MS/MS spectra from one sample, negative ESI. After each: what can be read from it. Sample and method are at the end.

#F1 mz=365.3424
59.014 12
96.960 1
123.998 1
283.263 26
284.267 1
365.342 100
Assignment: Ion C24H45O2-, likely [M-H]- of C24H46O2; structure open. Retention time: 66 s. Collision energy 35.
Peaks: 365.342 = precursor; 283.263 = C18H35O2- (C6H10 lost); 59.014 = C2H3O2-

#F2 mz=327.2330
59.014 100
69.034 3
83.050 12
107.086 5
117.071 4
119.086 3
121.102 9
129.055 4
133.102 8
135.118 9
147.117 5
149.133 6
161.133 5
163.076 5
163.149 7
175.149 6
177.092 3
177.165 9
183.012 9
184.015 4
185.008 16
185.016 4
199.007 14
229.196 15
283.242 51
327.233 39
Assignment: C22H32O2, [M-H]-: FA 22:6 or an isomer (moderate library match). Double-bond position and branching are not determined. Class: fatty acid. Retention time: 68 s. Collision energy 35.
Peaks: 327.233 = precursor; 283.242 = C21H31- (CO2 lost); 229.196 = C17H25- (C5H6O2 lost); 175.149 = C13H19-; 163.149 = C12H19-; 163.076 = C10H11O2-; 161.133 = C12H17-; 149.133 = C11H17-; 147.117 = C11H15-; 135.118 = C10H15-; 133.102 = C10H13-; 121.102 = C9H13-; 107.086 = C8H11-; 83.050 = C5H7O-; 59.014 = C2H3O2-

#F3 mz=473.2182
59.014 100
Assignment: Ion C26H33O8-; neutral C26H34O8, RDBE 10; structure open. Retention time: 68 s. Collision energy 35.
Peaks: 59.014 = C2H3O2-

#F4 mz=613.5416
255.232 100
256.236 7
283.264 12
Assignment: The ion is C37H73O6-. Retention time: 69 s. Collision energy 35.
Peaks: 283.264 = C18H35O2-; 255.232 = C16H31O2-

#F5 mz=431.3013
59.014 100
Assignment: The ion is C23H43O7-. Likely class: Fatty Acyls. Retention time: 69 s. Collision energy 35.
Peaks: 59.014 = C2H3O2-

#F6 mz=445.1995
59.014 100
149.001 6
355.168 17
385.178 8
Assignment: Level 4: C21H35O8P | [M-H]-. Retention time: 71 s. Collision energy 35.
Peaks: 385.178 = C19H30O6P- (C2H4O2 lost); 355.168 = C18H28O5P- (C3H6O3 lost); 149.001 = C4H6O4P-; 59.014 = C2H3O2-

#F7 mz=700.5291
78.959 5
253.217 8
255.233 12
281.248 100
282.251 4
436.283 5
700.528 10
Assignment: Ion C39H75NO7P-, likely [M-H]- of C39H76NO7P; structure open. Likely class: Glycerophospholipids. Retention time: 76 s. Collision energy 35.
Peaks: 700.528 = precursor; 281.248 = C18H33O2-; 255.233 = C16H31O2-; 253.217 = C16H29O2-; 78.959 = O3P-

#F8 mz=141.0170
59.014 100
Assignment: The ion is C4H6NaO4-. This ion alone may not settle the call. Retention time: 84 s. Collision energy 35.
Peaks: 59.014 = C2H3O2- (C2H3NaO2 lost)

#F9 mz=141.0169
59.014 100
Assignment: The ion is C4H6NaO4-. This ion alone may not settle the call. Retention time: 107 s. Collision energy 35.
Peaks: 59.014 = C2H3O2- (C2H3NaO2 lost)

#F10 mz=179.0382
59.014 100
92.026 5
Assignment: C6H11O4S- fits the precursor and fragments; [M-H]- of C6H12O4S. Structure not assigned. Retention time: 116 s. Collision energy 35.
Peaks: 59.014 = C2H3O2-

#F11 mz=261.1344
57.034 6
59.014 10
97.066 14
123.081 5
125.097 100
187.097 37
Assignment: The ion is C12H21O6-. Likely class: Hydroxy acids and derivatives. Retention time: 153 s. Collision energy 35.
Peaks: 187.097 = C9H15O4- (C3H6O2 lost); 125.097 = C8H13O-; 123.081 = C8H11O-; 97.066 = C6H9O-; 59.014 = C2H3O2-; 57.034 = C3H5O-

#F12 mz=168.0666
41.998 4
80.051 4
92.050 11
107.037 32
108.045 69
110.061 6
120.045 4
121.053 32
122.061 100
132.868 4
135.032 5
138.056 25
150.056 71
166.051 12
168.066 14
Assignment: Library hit: pyridoxine; C8H11NO3; [M-H]-; Cc1ncc(CO)c(CO)c1O. Regioisomers cannot be ruled out by MS2. Class: Organoheterocyclic compounds / Pyridines and derivatives. Retention time: 164 s. Collision energy 35.
Peaks: 168.066 = precursor; 150.056 = C8H8NO2- (H2O lost); 138.056 = C7H8NO2- (CH2O lost); 122.061 = C7H8NO- (CH2O2 lost); 121.053 = C7H7NO-•; 120.045 = C7H6NO- (CH4O2 lost); 110.061 = C6H8NO- (C2H2O2 lost); 108.045 = C6H6NO- (C2H4O2 lost); 107.037 = C6H5NO-•; 92.050 = C6H6N- (C2H4O3 lost); 80.051 = C5H6N- (C3H4O3 lost)

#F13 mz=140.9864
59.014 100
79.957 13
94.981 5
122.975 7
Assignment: The ion is C2H5O5S-. Likely class: Organic sulfonic acids and derivatives. Retention time: 281 s. Collision energy 35.
Peaks: 122.975 = C2H3O4S- (H2O lost); 94.981 = CH3O3S- (CH2O2 lost); 59.014 = C2H3O2- (H2O3S lost)

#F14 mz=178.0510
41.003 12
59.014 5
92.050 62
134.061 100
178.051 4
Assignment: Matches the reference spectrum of 4-Acetamidobenzoic acid. Formula C9H9NO3, ion [M-H]-, structure CC(=O)Nc1ccc(C(=O)O)cc1. Compound class: Benzenoids / Benzene and substituted derivatives. Retention time: 315 s. Collision energy 35.
Peaks: 178.051 = precursor; 134.061 = C8H8NO- (CO2 lost); 92.050 = C6H6N- (C3H2O3 lost); 59.014 = C2H3O2-; 41.003 = C2HO-

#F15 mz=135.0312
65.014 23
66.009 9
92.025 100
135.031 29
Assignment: The ion is C5H3N4O-. Likely class: Imidazopyrimidines. Retention time: 342 s. Collision energy 35.
Peaks: 135.031 = precursor; 92.025 = C4H2N3- (HNCO lost); 65.014 = C3HN2- (C2H2N2O lost)

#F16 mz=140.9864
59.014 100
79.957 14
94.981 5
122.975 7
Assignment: The ion is C2H5O5S-. Likely class: Organic sulfonic acids and derivatives. Retention time: 385 s. Collision energy 35.
Peaks: 122.975 = C2H3O4S- (H2O lost); 94.981 = CH3O3S- (CH2O2 lost); 59.014 = C2H3O2- (H2O3S lost)

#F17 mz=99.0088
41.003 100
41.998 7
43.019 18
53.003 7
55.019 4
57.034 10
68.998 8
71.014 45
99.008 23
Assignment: The ion is C4H3O3-. Retention time: 423 s. Collision energy 35.
Peaks: 99.008 = precursor; 71.014 = C3H3O2- (CO lost); 68.998 = C3HO2- (CH2O lost); 53.003 = C3HO- (CH2O2 lost); 43.019 = C2H3O- (C2O2 lost); 41.003 = C2HO- (C2H2O2 lost)

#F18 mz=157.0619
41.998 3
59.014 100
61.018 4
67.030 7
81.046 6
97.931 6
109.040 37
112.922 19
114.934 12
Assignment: Ion C6H9N2O3-, likely [M-H]- of C6H10N2O3; structure open. Likely class: Azoles. Retention time: 425 s. Collision energy 35.
Ranked candidates for C6H10N2O3 [M-H]-: 1-(1H-imidazol-4-yl)propane-1,2,3-triol, OCC(O)C(O)c1c[nH]cn1, p=48%; 1-(1H-pyrazol-4-yl)propane-1,2,3-triol, OCC(O)C(O)c1cn[nH]c1, p=4%; something else, p=48%
Peaks: 109.040 = C5H5N2O- (CH4O2 lost); 81.046 = C4H5N2- (C2H4O3 lost); 67.030 = C3H3N2- (C3H6O3 lost); 59.014 = C2H3O2- (C4H6N2O lost)

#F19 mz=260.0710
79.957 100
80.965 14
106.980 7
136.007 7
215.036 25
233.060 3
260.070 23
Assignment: Ion C9H14N3O4S-, likely [M-H]- of C9H15N3O4S; structure open. Retention time: 425 s. Collision energy 35.
Peaks: 260.070 = precursor; 215.036 = C7H9N3O3S-•; 136.007 = C3H6NO3S-; 106.980 = C2H3O3S-; 80.965 = HO3S-

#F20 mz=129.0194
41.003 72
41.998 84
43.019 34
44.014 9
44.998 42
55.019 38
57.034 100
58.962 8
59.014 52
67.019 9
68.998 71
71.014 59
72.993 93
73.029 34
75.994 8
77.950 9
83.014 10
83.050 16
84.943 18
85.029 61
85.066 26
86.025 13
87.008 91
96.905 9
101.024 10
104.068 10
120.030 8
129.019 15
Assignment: The ion is C5H5O4-. Retention time: 430 s. Collision energy 35.
Peaks: 129.019 = precursor; 101.024 = C4H5O3- (CO lost); 87.008 = C3H3O3- (C2H2O lost); 85.029 = C4H5O2- (CO2 lost); 83.014 = C4H3O2- (CH2O2 lost); 73.029 = C3H5O2- (C2O2 lost); 72.993 = C2HO3- (C3H4O lost); 71.014 = C3H3O2- (C2H2O2 lost); 68.998 = C3HO2- (C2H4O2 lost); 67.019 = C4H3O- (CH2O3 lost); 59.014 = C2H3O2- (C3H2O2 lost); 57.034 = C3H5O- (C2O3 lost); 55.019 = C3H3O- (C2H2O3 lost); 44.998 = CHO2- (C4H4O2 lost); 43.019 = C2H3O- (C3H2O3 lost); 41.003 = C2HO- (C3H4O3 lost)

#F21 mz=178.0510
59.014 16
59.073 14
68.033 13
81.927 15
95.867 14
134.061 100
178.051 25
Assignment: Ion C9H8NO3-, likely [M-H]- of C9H9NO3; structure open. Retention time: 510 s. Collision energy 35.
Ranked candidates for C9H9NO3 [M-H]-: 4-Acetamidobenzoic acid, CC(=O)Nc1ccc(C(=O)O)cc1, p=34%; Hippuric acid, O=C(O)CNC(=O)c1ccccc1, p=5%; something else, p=61%
Peaks: 178.051 = precursor; 134.061 = C8H8NO- (CO2 lost); 59.014 = C2H3O2-

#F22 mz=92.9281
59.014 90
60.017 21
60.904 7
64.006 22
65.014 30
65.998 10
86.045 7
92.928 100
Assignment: Not annotated. Retention time: 565 s. Collision energy 35.

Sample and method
Sample origin: Homo sapiens
Mass spectrometer: Thermo Orbitrap Fusion Lumos Tribrid
Preparation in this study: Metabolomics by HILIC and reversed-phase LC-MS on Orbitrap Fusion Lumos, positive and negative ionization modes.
Study design: CAR-T cells generated from leukapheresis products of short-term responder leukemia patients were cultured with or without rapamycin to transiently inhibit mTOR. Metabolomics tested how mTOR inhibition changes the CAR-T cell metabolome.
Method: HILIC negative mode
Material: CAR-T cells
Treatment: rapamycin (mTOR inhibitor)
Health: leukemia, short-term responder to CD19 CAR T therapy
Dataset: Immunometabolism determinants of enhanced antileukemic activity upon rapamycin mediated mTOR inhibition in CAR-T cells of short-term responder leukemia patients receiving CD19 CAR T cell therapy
